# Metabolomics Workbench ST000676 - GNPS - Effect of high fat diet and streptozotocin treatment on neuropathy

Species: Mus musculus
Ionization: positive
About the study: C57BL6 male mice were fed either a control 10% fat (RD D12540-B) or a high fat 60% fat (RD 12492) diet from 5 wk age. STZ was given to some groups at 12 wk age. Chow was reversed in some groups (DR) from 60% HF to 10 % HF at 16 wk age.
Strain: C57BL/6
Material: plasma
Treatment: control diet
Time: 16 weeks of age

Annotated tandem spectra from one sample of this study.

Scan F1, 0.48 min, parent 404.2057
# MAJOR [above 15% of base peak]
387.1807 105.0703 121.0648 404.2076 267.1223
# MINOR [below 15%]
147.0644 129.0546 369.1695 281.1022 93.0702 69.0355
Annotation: Fragments: 387.1807 C22H27O6+, 105.0703 C8H9+. Likely formula C22H26O6 ([M+NH4]+, ion C22H30NO6+). Estimated probability 0.99.
Structure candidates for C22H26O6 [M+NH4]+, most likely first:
- Cc1ccc(C2OC3COC(c4ccc(C)cc4)OC3C(C(O)CO)O2)cc1: 47%
- Cc1cccc(C2OC3COC(c4cccc(C)c4)OC3C(C(O)CO)O2)c1: 6%
- Cc1ccccc1C1OC2COC(c3ccccc3C)OC2C(C(O)CO)O1: 5%
- Cc1ccc(C2OCC(C3OC(c4ccc(C)cc4)OC3C(O)CO)O2)cc1: 4%
- other: 38%

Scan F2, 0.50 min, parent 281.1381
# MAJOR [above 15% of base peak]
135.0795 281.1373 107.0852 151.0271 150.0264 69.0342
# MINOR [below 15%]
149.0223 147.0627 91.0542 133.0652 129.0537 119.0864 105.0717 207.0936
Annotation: Main product ions: 149.0223 C8H5O3+, 135.0795 C9H11O+, 107.0852 C8H11+, 69.0342 C4H5O+. Composition C15H21O5+; not identified further. Estimated probability 0.99.

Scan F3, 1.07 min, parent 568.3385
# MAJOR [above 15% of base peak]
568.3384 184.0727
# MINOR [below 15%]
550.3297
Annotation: Assigned ions: 550.3297 C30H49NO6P+, 184.0727 C5H15NO4P+. Composition C30H51NO7P+; not identified further. Estimated probability 0.98.

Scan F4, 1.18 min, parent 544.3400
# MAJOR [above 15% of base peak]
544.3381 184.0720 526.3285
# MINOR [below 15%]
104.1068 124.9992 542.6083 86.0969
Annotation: Peaks explained: 526.3285 C28H49NO6P+, 184.0720 C5H15NO4P+, 124.9992 C2H6O4P+, 104.1068 C5H14NO+, 86.0969 C5H12N+. Level 3: LPC 20:4 | C28H50NO7P | [M+H]+.

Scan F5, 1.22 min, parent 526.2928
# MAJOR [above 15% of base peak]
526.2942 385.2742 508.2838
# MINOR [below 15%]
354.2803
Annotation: Peaks explained: 508.2838 C27H43NO6P+, 385.2742 C25H37O3+, 354.2803 C24H36NO+. Level 3: LPE 22:6 | C27H44NO7P | [M+H]+.

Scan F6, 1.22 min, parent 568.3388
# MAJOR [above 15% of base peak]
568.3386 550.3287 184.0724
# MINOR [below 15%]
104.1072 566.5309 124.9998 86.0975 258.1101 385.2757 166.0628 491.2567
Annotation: Fragments: 550.3287 C30H49NO6P+, 258.1101 C8H21NO6P+, 184.0724 C5H15NO4P+, 166.0628 C5H13NO3P+, 124.9998 C2H6O4P+, 104.1072 C5H14NO+. Lipid: LPC 22:6 (C30H50NO7P, [M+H]+).

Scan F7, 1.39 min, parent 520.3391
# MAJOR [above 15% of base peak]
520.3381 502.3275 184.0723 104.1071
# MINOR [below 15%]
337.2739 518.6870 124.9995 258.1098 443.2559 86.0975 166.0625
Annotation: Peaks explained: 502.3275 C26H49NO6P+, 184.0723 C5H15NO4P+. [M+H]+ of LPC 18:2, C26H50NO7P (rule-based lipid annotation).

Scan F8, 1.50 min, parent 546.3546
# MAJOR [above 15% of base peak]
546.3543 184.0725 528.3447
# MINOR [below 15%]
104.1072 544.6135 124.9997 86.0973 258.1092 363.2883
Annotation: Assigned ions: 528.3447 C28H51NO6P+, 184.0725 C5H15NO4P+, 104.1072 C5H14NO+. Level 3: LPC 20:3 | C28H52NO7P | [M+H]+.

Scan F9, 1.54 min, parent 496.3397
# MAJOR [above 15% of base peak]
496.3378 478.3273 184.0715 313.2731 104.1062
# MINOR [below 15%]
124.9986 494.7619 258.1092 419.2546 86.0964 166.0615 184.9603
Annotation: Fragment formulas: 478.3273 C24H49NO6P+, 419.2546 C21H40O6P+, 313.2731 C19H37O3+, 258.1092 C8H21NO6P+, 124.9986 C2H6O4P+, 104.1062 C5H14NO+. [M+H]+ of LPC 16:0, C24H50NO7P (rule-based lipid annotation).

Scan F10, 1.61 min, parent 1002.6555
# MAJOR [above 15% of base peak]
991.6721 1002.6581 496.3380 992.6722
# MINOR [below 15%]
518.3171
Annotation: Unassigned.

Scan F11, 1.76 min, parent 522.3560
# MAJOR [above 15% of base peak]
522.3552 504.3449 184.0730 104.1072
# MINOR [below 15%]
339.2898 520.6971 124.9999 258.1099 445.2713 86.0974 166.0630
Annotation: Main product ions: 504.3449 C26H51NO6P+, 339.2898 C21H39O3+, 258.1099 C8H21NO6P+, 184.0730 C5H15NO4P+, 124.9999 C2H6O4P+, 104.1072 C5H14NO+. Fragments are those of a lysophosphatidylcholine. Mass fits LPC 18:1, C26H52NO7P, as [M+H]+. Double-bond position and branching are not determined.

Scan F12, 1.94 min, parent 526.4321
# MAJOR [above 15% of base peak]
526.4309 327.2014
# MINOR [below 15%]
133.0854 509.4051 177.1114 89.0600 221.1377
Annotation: Peaks explained: 509.4051 C27H57O8+, 327.2014 C14H31O8+. Likely formula C27H56O8 ([M+NH4]+, ion C27H60NO8+). Likely class: Organooxygen compounds. Estimated probability 0.92.

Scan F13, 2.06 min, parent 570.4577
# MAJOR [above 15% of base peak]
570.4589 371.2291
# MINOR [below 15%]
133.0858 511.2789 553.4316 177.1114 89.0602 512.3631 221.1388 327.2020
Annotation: Likely formula C29H60O9 ([M+NH4]+, ion C29H64NO9+). Estimated probability 0.96.
Structure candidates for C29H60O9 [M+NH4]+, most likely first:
- CCCCCCCCCCCC(C)OCCOCCOCCOCCOCCOCCOCCOCCO: 23%
- CCCCCCCCCCCCCOCCOCCOCCOCCOCCOCCOCCOCCO: 6%
- CCCCCCC(CCCCCC)OCCOCCOCCOCCOCCOCCOCCOCCO (in silico): 3%
- other: 68%

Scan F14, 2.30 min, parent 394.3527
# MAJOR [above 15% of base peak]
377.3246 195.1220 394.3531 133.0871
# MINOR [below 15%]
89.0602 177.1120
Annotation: Fragment formulas: 377.3246 C21H45O5+, 195.1220 C8H19O5+. Likely formula C21H44O5 ([M+NH4]+, ion C21H48NO5+). Estimated probability 0.95.
Structure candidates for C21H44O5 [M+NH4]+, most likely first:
- 2-[2-[2-(2-tridecoxyethoxy)ethoxy]ethoxy]ethanol, CCCCCCCCCCCCCOCCOCCOCCOCCO: 26%
- 2-[2-[2-[2-(11-methyldodecoxy)ethoxy]ethoxy]ethoxy]ethanol, CC(C)CCCCCCCCCCOCCOCCOCCOCCO: 3%
- other: 71%

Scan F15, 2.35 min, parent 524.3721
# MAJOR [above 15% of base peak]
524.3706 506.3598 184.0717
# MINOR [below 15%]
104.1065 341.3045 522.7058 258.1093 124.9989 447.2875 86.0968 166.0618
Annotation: Assigned ions: 506.3598 C26H53NO6P+, 447.2875 C23H44O6P+, 341.3045 C21H41O3+, 258.1093 C8H21NO6P+, 124.9989 C2H6O4P+, 104.1065 C5H14NO+. [M+H]+ of LPC 18:0, C26H54NO7P (rule-based lipid annotation).

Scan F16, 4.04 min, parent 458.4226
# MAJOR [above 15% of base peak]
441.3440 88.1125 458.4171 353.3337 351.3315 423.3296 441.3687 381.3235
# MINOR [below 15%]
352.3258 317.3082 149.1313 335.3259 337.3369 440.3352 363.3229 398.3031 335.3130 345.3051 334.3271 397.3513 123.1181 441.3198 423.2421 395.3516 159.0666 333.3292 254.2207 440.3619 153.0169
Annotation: Unknown.

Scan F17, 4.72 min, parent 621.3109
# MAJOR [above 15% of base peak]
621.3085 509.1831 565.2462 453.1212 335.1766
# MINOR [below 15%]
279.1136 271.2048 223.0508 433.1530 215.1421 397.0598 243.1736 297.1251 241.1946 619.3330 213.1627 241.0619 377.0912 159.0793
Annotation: Main product ions: 565.2462 C29H43O7P2+, 509.1831 C25H35O7P2+, 453.1212 C21H27O7P2+, 433.1530 C19H31O7P2+, 271.2048 C19H27O+, 223.0508 C11H12O3P+. Likely formula C33H50O7P2 ([M+H]+, ion C33H51O7P2+). Likely class: Benzene and substituted derivatives. Estimated probability 0.95.
Structure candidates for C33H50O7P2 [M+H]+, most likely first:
- CC(C)(C)c1ccc(OP2OCC3(CO2)COP(=O)(Oc2ccc(C(C)(C)C)cc2C(C)(C)C)OC3)c(C(C)(C)C)c1: 30%
- CC(C)(C)c1ccc(OP2(=O)OCC3(CO2)COP(=O)(c2ccc(C(C)(C)C)cc2C(C)(C)C)OC3)c(C(C)(C)C)c1 (in silico): 4%
- other: 66%

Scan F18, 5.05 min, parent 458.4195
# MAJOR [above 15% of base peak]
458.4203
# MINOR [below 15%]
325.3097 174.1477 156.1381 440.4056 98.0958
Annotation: Best formula C27H55NO4 as [M+H]+; not identified further.
